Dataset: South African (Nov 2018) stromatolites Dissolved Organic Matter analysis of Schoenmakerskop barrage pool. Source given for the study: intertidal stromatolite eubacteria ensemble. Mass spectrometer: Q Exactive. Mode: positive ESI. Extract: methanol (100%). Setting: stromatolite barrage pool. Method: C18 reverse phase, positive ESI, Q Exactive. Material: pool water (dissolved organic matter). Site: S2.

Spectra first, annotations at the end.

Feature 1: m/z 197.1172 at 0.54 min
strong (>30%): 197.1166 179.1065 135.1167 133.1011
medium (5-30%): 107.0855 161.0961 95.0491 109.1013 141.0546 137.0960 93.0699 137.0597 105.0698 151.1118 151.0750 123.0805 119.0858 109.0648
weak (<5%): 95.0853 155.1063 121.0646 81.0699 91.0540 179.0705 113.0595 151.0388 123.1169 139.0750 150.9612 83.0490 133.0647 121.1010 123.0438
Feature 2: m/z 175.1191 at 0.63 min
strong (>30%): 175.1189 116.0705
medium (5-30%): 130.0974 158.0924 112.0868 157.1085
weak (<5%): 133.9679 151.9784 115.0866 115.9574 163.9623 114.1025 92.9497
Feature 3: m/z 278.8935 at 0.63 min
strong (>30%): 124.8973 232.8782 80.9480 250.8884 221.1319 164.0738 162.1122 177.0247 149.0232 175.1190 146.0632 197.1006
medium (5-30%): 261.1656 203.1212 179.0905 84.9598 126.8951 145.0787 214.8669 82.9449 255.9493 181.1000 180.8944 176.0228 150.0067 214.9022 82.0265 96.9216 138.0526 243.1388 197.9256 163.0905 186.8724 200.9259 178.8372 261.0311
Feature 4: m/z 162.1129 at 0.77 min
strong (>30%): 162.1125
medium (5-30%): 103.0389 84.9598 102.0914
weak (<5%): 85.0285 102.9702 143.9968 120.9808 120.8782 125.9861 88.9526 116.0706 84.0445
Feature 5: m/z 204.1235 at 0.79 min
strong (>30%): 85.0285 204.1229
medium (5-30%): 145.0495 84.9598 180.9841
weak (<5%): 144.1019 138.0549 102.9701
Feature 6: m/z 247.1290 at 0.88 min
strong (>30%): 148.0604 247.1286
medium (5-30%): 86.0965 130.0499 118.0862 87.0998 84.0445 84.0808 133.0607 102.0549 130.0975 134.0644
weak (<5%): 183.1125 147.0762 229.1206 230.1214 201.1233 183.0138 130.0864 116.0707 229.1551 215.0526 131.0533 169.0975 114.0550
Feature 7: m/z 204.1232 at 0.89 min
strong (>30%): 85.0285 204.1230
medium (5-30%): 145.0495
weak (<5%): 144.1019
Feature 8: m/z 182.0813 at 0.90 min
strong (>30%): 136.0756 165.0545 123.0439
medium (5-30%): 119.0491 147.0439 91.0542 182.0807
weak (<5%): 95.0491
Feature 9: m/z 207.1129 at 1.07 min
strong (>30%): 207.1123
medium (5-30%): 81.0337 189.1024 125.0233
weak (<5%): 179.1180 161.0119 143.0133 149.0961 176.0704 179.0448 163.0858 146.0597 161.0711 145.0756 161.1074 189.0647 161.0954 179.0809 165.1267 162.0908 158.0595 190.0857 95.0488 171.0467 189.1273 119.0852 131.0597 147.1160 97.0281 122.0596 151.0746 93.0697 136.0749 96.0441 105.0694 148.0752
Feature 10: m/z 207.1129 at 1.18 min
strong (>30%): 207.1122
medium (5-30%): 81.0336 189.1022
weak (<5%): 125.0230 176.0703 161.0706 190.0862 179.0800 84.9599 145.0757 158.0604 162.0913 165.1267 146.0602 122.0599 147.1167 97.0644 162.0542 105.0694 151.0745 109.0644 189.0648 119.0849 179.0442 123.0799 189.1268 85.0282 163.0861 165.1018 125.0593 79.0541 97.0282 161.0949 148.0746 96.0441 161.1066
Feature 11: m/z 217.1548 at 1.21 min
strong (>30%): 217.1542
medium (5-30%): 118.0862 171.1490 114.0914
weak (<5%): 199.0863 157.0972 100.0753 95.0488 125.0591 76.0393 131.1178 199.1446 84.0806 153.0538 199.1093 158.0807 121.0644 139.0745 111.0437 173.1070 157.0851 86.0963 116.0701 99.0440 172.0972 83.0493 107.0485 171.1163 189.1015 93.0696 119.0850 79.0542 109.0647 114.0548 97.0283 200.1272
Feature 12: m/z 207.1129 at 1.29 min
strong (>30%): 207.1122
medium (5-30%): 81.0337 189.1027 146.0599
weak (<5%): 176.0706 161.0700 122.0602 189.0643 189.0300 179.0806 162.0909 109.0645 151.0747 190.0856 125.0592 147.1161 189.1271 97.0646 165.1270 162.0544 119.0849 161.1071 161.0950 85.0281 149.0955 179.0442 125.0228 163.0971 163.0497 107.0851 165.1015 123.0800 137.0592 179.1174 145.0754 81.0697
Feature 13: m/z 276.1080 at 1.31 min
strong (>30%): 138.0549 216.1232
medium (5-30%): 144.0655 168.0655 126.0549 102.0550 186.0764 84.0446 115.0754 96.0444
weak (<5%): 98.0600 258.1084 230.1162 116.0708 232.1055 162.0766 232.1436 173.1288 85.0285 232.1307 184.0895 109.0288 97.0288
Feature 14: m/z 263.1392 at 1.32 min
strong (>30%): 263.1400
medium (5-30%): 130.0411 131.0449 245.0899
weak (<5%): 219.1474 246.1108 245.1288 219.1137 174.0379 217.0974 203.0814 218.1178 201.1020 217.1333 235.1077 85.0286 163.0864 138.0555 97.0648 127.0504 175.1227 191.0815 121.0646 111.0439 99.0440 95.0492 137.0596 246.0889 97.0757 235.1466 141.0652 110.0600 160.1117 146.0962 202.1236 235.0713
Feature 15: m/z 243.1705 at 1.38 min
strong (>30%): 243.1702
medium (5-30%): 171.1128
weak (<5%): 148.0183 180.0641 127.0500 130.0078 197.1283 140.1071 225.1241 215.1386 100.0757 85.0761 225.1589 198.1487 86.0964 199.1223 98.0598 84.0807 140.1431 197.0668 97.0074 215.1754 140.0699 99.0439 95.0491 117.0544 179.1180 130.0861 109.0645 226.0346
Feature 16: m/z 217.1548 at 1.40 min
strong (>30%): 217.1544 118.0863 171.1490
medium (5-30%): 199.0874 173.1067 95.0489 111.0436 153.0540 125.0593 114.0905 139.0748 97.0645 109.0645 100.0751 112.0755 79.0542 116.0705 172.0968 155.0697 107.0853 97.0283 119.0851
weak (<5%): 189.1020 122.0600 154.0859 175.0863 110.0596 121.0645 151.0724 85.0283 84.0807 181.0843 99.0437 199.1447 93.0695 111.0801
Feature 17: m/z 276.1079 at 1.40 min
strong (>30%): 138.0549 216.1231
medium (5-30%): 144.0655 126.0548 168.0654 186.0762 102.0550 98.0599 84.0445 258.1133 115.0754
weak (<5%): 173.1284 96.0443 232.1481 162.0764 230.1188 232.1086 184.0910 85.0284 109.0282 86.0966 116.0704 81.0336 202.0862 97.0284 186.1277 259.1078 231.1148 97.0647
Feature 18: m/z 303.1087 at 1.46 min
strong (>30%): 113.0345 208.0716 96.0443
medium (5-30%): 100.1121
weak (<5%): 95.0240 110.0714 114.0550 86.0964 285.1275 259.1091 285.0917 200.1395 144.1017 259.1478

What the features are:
1 (197.1172): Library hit: Loliolide; C11H16O3; [M+H]+; CC1(C)CC(O)CC2(C)OC(=O)C=C12.
Assigned peaks: 197.1166 C11H17O3+ precursor | 179.1065 C11H15O2+ (loss of H2O) | 161.0961 C11H13O+ (loss of 2 H2O) | 151.1118 C10H15O+ (loss of CH2O2) | 151.0750 C9H11O2+ (loss of C2H6O) | 137.0960 C9H13O+ (loss of C2H4O2) | 137.0597 C8H9O2+ (loss of C3H8O) | 135.1167 C10H15+ (loss of CH2O3) | 133.1011 C10H13+ (loss of CH2O2 + H2O) | 123.1169 C9H15+ (loss of C2H2O3) | 123.0805 C8H11O+ (loss of C3H6O2) | 123.0438 C7H7O2+ (loss of C4H10O) | 121.0646 C8H9O+ (loss of C3H8O2) | 119.0858 C9H11+ (loss of C2H6O3) | 113.0595 C6H9O2+ (loss of C5H8O) | 109.1013 C8H13+ (loss of C3H4O3) | 109.0648 C7H9O+ (loss of C4H8O2) | 107.0855 C8H11+ (loss of C3H6O3) | 105.0698 C8H9+ (loss of C3H8O3) | 95.0853 C7H11+ (loss of C4H6O3) | 95.0491 C6H7O+ (loss of C5H10O2) | 93.0699 C7H9+ (loss of C4H8O3) | 91.0540 C7H7+ (loss of C4H10O3) | 83.0490 C5H7O+ (loss of C6H10O2) | 81.0699 C6H9+ (loss of C5H8O3)
2 (175.1191): Composition C6H15N4O2+; not identified further. Likely class: Carboxylic acids and derivatives. Estimated probability 1.00.
Assigned peaks: 175.1189 C6H15N4O2+ precursor | 158.0924 C6H12N3O2+ (loss of NH3) | 157.1085 C6H13N4O+ (loss of H2O) | 130.0974 C5H12N3O+ (loss of CH3NO) | 116.0705 C5H10NO2+ (loss of CH5N3) | 112.0868 C5H10N3+ (loss of CH5NO2)
3 (278.8935): Unassigned.
4 (162.1129): Composition C7H16NO3+; not identified further. Estimated probability 1.00.
Assigned peaks: 162.1125 C7H16NO3+ precursor | 103.0389 C4H7O3+ (loss of C3H9N) | 102.0914 C5H12NO+ (loss of C2H4O2) | 85.0285 C4H5O2+ (loss of C3H11NO)
5 (204.1235): [M]+ of C9H18NO4: Acetylcarnitine, CC(=O)OC(CC(=O)O)C[N+](C)(C)C. Estimated probability 0.96.
Candidates for C9H18NO4 [M]+, with the chance of each: Acetylcarnitine, CC(=O)OC(CC(=O)O)C[N+](C)(C)C 96% | other 4%
Assigned peaks: 204.1229 C9H18NO4+ precursor | 145.0495 C6H9O4+ (*CC(CC(=O)O)OC(C)=O) | 85.0285 C4H5O2+ acylcarnitine marker
6 (247.1290): Ion C10H19N2O5+, likely [M+H]+ of C10H18N2O5; structure open. Likely class: Carboxylic acids and derivatives. Estimated probability 0.96.
Assigned peaks: 247.1286 C10H19N2O5+ precursor | 183.1125 C9H15N2O2+ (loss of CH2O2 + H2O) | 148.0604 C5H10NO4+ (loss of C5H9NO) | 147.0762 C5H11N2O3+ (loss of C5H8O2) | 133.0607 C4H9N2O3+ (loss of C6H10O2) | 130.0499 C5H8NO3+ (loss of C5H11NO2) | 118.0862 C5H12NO2+ (loss of C5H7NO3) | 102.0549 C4H8NO2+ (loss of C6H11NO3) | 86.0965 C5H12N+ (loss of C5H7NO5) | 84.0808 C5H10N+ (loss of C5H9NO5) | 84.0445 C4H6NO+ (loss of C6H13NO4)
7 (204.1232): Composition C9H18NO4+; not identified further. Likely class: Carboxylic acids and derivatives. Estimated probability 1.00.
Assigned peaks: 204.1230 C9H18NO4+ precursor | 145.0495 C6H9O4+ (loss of C3H9N) | 85.0285 C4H5O2+ (loss of C5H13NO2)
8 (182.0813): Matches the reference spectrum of Tyrosine. Formula C9H11NO3, ion [M+H]+, structure NC(Cc1ccc(O)cc1)C(=O)O.
Assigned peaks: 182.0807 C9H12NO3+ precursor | 165.0545 C9H9O3+ (loss of NH3) | 147.0439 C9H7O2+ (loss of H2O + NH3) | 136.0756 C8H10NO+ (loss of CH2O2) | 123.0439 C7H7O2+ (loss of C2H5NO) | 119.0491 C8H7O+ (loss of CH5NO2) | 95.0491 C6H7O+ (loss of C3H5NO2) | 91.0542 C7H7+ (loss of C2H5NO3)
9 (207.1129): Composition C11H15N2O2+; not identified further. Estimated probability 0.98.
Assigned peaks: 207.1123 C11H15N2O2+ precursor | 190.0857 C11H12NO2+ (loss of NH3) | 189.1024 C11H13N2O+ (loss of H2O) | 179.1180 C10H15N2O+ (loss of CO) | 179.0809 C9H11N2O2+ (loss of C2H4) | 176.0704 C10H10NO2+ (loss of CH5N) | 163.0858 C9H11N2O+ (loss of C2H4O) | 162.0908 C10H12NO+ (loss of CH3NO) | 161.1074 C10H13N2+ (loss of CH2O2) | 161.0711 C9H9N2O+ (loss of C2H6O) | 158.0595 C10H8NO+ (loss of CH7NO) | 151.0746 C9H11O2+ (loss of C2H4N2) | 149.0961 C10H13O+ (loss of CH2N2O) | 148.0752 C9H10NO+ (loss of C2H5NO) | 146.0597 C9H8NO+ (loss of C2H7NO) | 145.0756 C9H9N2+ (loss of C2H6O2) | 136.0749 C8H10NO+ (loss of C3H5NO) | 131.0597 C8H7N2+ (loss of C3H8O2) | 122.0596 C7H8NO+ (loss of C4H7NO) | 119.0852 C9H11+ (loss of C2H4N2O2) | 105.0694 C8H9+ (loss of C3H6N2O2) | 97.0281 C5H5O2+ (loss of C6H10N2) | 96.0441 C5H6NO+ (loss of C6H9NO) | 95.0488 C6H7O+ (loss of C5H8N2O) | 93.0697 C7H9+ (loss of C4H6N2O2) | 81.0337 C5H5O+ (loss of C6H10N2O)
10 (207.1129): Composition C11H15N2O2+; not identified further.
Assigned peaks: 207.1122 C11H15N2O2+ precursor | 190.0862 C11H12NO2+ (loss of NH3) | 189.1022 C11H13N2O+ (loss of H2O) | 176.0703 C10H10NO2+ (loss of CH5N) | 165.1018 C9H13N2O+ (loss of C2H2O) | 163.0861 C9H11N2O+ (loss of C2H4O) | 162.0913 C10H12NO+ (loss of CH3NO) | 162.0542 C9H8NO2+ (loss of C2H7N) | 161.1066 C10H13N2+ (loss of CH2O2) | 161.0706 C9H9N2O+ (loss of C2H6O) | 158.0604 C10H8NO+ (loss of CH7NO) | 151.0745 C9H11O2+ (loss of C2H4N2) | 146.0602 C9H8NO+ (loss of C2H7NO) | 145.0757 C9H9N2+ (loss of C2H6O2) | 125.0593 C7H9O2+ (loss of C4H6N2) | 123.0799 C8H11O+ (loss of C3H4N2O) | 122.0599 C7H8NO+ (loss of C4H7NO) | 119.0849 C9H11+ (loss of C2H4N2O2) | 109.0644 C7H9O+ (loss of C4H6N2O) | 105.0694 C8H9+ (loss of C3H6N2O2) | 97.0644 C6H9O+ (loss of C5H6N2O) | 97.0282 C5H5O2+ (loss of C6H10N2) | 96.0441 C5H6NO+ (loss of C6H9NO) | 85.0282 C4H5O2+ (loss of C7H10N2) | 81.0336 C5H5O+ (loss of C6H10N2O) | 79.0541 C6H7+ (loss of C5H8N2O2)
11 (217.1548): Ion C10H21N2O3+, likely [M+H]+ of C10H20N2O3; structure open.
Assigned peaks: 217.1542 C10H21N2O3+ precursor | 200.1272 C10H18NO3+ (loss of NH3) | 199.1446 C10H19N2O2+ (loss of H2O) | 172.0972 C8H14NO3+ (loss of C2H7N) | 171.1490 C9H19N2O+ (loss of CH2O2) | 158.0807 C7H12NO3+ (loss of C3H9N) | 157.0972 C7H13N2O2+ (loss of C3H8O) | 157.0851 C8H13O3+ (loss of C2H8N2) | 139.0745 C8H11O2+ (loss of C2H10N2O) | 131.1178 C6H15N2O+ (loss of C4H6O2) | 125.0591 C7H9O2+ (loss of C3H12N2O) | 121.0644 C8H9O+ (loss of C2H12N2O2) | 119.0850 C9H11+ (loss of CH10N2O3) | 118.0862 C5H12NO2+ (loss of C5H9NO) | 116.0701 C5H10NO2+ (loss of C5H11NO) | 114.0914 C6H12NO+ (loss of C4H9NO2) | 114.0548 C5H8NO2+ (loss of C5H13NO) | 111.0437 C6H7O2+ (loss of C4H14N2O) | 109.0647 C7H9O+ (loss of C3H12N2O2) | 107.0485 C7H7O+ (loss of C3H14N2O2) | 100.0753 C5H10NO+ (loss of C5H11NO2) | 99.0440 C5H7O2+ (loss of C5H14N2O) | 97.0283 C5H5O2+ (loss of C5H16N2O) | 95.0488 C6H7O+ (loss of C4H14N2O2) | 93.0696 C7H9+ (loss of C3H12N2O3) | 86.0963 C5H12N+ (loss of C5H9NO3) | 84.0806 C5H10N+ (loss of C5H11NO3) | 83.0493 C5H7O+ (loss of C5H14N2O2) | 79.0542 C6H7+ (loss of C4H14N2O3) | 76.0393 C2H6NO2+ (loss of C8H15NO)
12 (207.1129): Composition C11H15N2O2+; not identified further. Possibly formed in the source. Estimated probability 0.98.
Assigned peaks: 207.1122 C11H15N2O2+ precursor | 190.0856 C11H12NO2+ (loss of NH3) | 189.1027 C11H13N2O+ (loss of H2O) | 179.0806 C9H11N2O2+ (loss of C2H4) | 176.0706 C10H10NO2+ (loss of CH5N) | 165.1015 C9H13N2O+ (loss of C2H2O) | 163.0497 C8H7N2O2+ (loss of C3H8) | 162.0909 C10H12NO+ (loss of CH3NO) | 162.0544 C9H8NO2+ (loss of C2H7N) | 161.1071 C10H13N2+ (loss of CH2O2) | 161.0700 C9H9N2O+ (loss of C2H6O) | 151.0747 C9H11O2+ (loss of C2H4N2) | 149.0955 C10H13O+ (loss of CH2N2O) | 146.0599 C9H8NO+ (loss of C2H7NO) | 125.0592 C7H9O2+ (loss of C4H6N2) | 123.0800 C8H11O+ (loss of C3H4N2O) | 122.0602 C7H8NO+ (loss of C4H7NO) | 119.0849 C9H11+ (loss of C2H4N2O2) | 109.0645 C7H9O+ (loss of C4H6N2O) | 107.0851 C8H11+ (loss of C3H4N2O2) | 97.0646 C6H9O+ (loss of C5H6N2O) | 85.0281 C4H5O2+ (loss of C7H10N2) | 81.0337 C5H5O+ (loss of C6H10N2O)
13 (276.1080): Composition C11H18NO7+; not identified further. Likely class: Organooxygen compounds.
Assigned peaks: 186.0764 C8H12NO4+ (loss of C3H6O3) | 168.0655 C8H10NO3+ (loss of C3H8O4) | 144.0655 C6H10NO3+ (loss of C5H8O4) | 138.0549 C7H8NO2+ (loss of C4H10O5) | 126.0549 C6H8NO2+ (loss of C5H10O5) | 116.0708 C5H10NO2+ (loss of C6H8O5) | 115.0754 C6H11O2+ (loss of C5H7NO5) | 102.0550 C4H8NO2+ (loss of C7H10O5) | 98.0600 C5H8NO+ (loss of C6H10O6) | 96.0444 C5H6NO+ (loss of C6H12O6) | 84.0446 C4H6NO+ (loss of C7H12O6)
14 (263.1392): Composition C14H19N2O3+; not identified further.
Candidates for C14H18N2O3 [M+H]+, with the chance of each: Prolylyphenylalanine, O=C(O)C(Cc1ccccc1)NC(=O)C1CCCN1 25% | other 75%
Assigned peaks: 263.1400 C14H19N2O3+ precursor | 245.1288 C14H17N2O2+ (loss of H2O) | 235.1077 C12H15N2O3+ (loss of C2H4) | 219.1137 C12H15N2O2+ (loss of C2H4O) | 218.1178 C13H16NO2+ (loss of CH3NO) | 217.1333 C13H17N2O+ (loss of CH2O2) | 217.0974 C12H13N2O2+ (loss of C2H6O) | 203.0814 C11H11N2O2+ (loss of C3H8O) | 202.1236 C13H16NO+ (loss of CH3NO2) | 201.1020 C12H13N2O+ (loss of C2H6O2) | 191.0815 C10H11N2O2+ (loss of C4H8O) | 175.1227 C11H15N2+ (loss of C3H4O3) | 163.0864 C9H11N2O+ (loss of C5H8O2) | 160.1117 C11H14N+ (loss of C3H5NO3) | 146.0962 C10H12N+ (loss of C4H7NO3) | 141.0652 C6H9N2O2+ (loss of C8H10O) | 138.0555 C7H8NO2+ (loss of C7H11NO) | 137.0596 C8H9O2+ (loss of C6H10N2O) | 131.0449 C4H7N2O3+ (loss of C10H12) | 130.0411 C9H6O+• | 127.0504 C5H7N2O2+ (loss of C9H12O) | 121.0646 C8H9O+ (loss of C6H10N2O2) | 111.0439 C6H7O2+ (loss of C8H12N2O) | 110.0600 C6H8NO+ (loss of C8H11NO2) | 99.0440 C5H7O2+ (loss of C9H12N2O) | 97.0757 C5H9N2+ (loss of C9H10O3) | 97.0648 C6H9O+ (loss of C8H10N2O2) | 95.0492 C6H7O+ (loss of C8H12N2O2) | 85.0286 C4H5O2+ (loss of C10H14N2O)
15 (243.1705): Composition C12H23N2O3+; not identified further.
Assigned peaks: 243.1702 C12H23N2O3+ precursor | 225.1589 C12H21N2O2+ (loss of H2O) | 215.1386 C10H19N2O3+ (loss of C2H4) | 198.1487 C11H20NO2+ (loss of CH3NO) | 197.1283 C10H17N2O2+ (loss of C2H6O) | 171.1128 C8H15N2O2+ (loss of C4H8O) | 140.1431 C9H18N+ (loss of C3H5NO3) | 140.1071 C8H14NO+ (loss of C4H9NO2) | 127.0500 C5H7N2O2+ (loss of C7H16O) | 100.0757 C5H10NO+ (loss of C7H13NO2) | 98.0598 C5H8NO+ (loss of C7H15NO2) | 86.0964 C5H12N+ (loss of C7H11NO3) | 85.0761 C4H9N2+ (loss of C8H14O3) | 84.0807 C5H10N+ (loss of C7H13NO3)
16 (217.1548): Ion C10H21N2O3+, likely [M+H]+ of C10H20N2O3; structure open.
Assigned peaks: 217.1544 C10H21N2O3+ precursor | 199.1447 C10H19N2O2+ (loss of H2O) | 172.0968 C8H14NO3+ (loss of C2H7N) | 171.1490 C9H19N2O+ (loss of CH2O2) | 154.0859 C8H12NO2+ (loss of C2H9NO) | 139.0748 C8H11O2+ (loss of C2H10N2O) | 125.0593 C7H9O2+ (loss of C3H12N2O) | 122.0600 C7H8NO+ (loss of C3H13NO2) | 121.0645 C8H9O+ (loss of C2H12N2O2) | 119.0851 C9H11+ (loss of CH10N2O3) | 118.0863 C5H12NO2+ (loss of C5H9NO) | 116.0705 C5H10NO2+ (loss of C5H11NO) | 114.0905 C6H12NO+ (loss of C4H9NO2) | 112.0755 C6H10NO+ (loss of C4H11NO2) | 111.0801 C7H11O+ (loss of C3H10N2O2) | 111.0436 C6H7O2+ (loss of C4H14N2O) | 110.0596 C6H8NO+ (loss of C4H13NO2) | 109.0645 C7H9O+ (loss of C3H12N2O2) | 107.0853 C8H11+ (loss of C2H10N2O3) | 100.0751 C5H10NO+ (loss of C5H11NO2) | 99.0437 C5H7O2+ (loss of C5H14N2O) | 97.0645 C6H9O+ (loss of C4H12N2O2) | 97.0283 C5H5O2+ (loss of C5H16N2O) | 95.0489 C6H7O+ (loss of C4H14N2O2) | 93.0695 C7H9+ (loss of C3H12N2O3) | 85.0283 C4H5O2+ (loss of C6H16N2O) | 84.0807 C5H10N+ (loss of C5H11NO3) | 79.0542 C6H7+ (loss of C4H14N2O3)
17 (276.1079): Composition C11H18NO7+; not identified further. Estimated probability 1.00.
Assigned peaks: 186.0762 C8H12NO4+ (loss of C3H6O3) | 168.0654 C8H10NO3+ (loss of C3H8O4) | 144.0655 C6H10NO3+ (loss of C5H8O4) | 138.0549 C7H8NO2+ (loss of C4H10O5) | 126.0548 C6H8NO2+ (loss of C5H10O5) | 115.0754 C6H11O2+ (loss of C5H7NO5) | 102.0550 C4H8NO2+ (loss of C7H10O5) | 98.0599 C5H8NO+ (loss of C6H10O6) | 96.0443 C5H6NO+ (loss of C6H12O6) | 84.0445 C4H6NO+ (loss of C7H12O6)
18 (303.1087): Formula C14H14N4O4 ([M+H]+), rings plus double bonds: 10. No structure assigned.
Assigned peaks: 208.0716 C9H10N3O3+ (loss of C5H5NO) | 114.0550 C5H8NO2+ (loss of C9H7N3O2) | 113.0345 C4H5N2O2+ (loss of C10H10N2O2) | 110.0714 C5H8N3+ (loss of C9H7NO4) | 96.0443 C5H6NO+ | 95.0240 C4H3N2O+
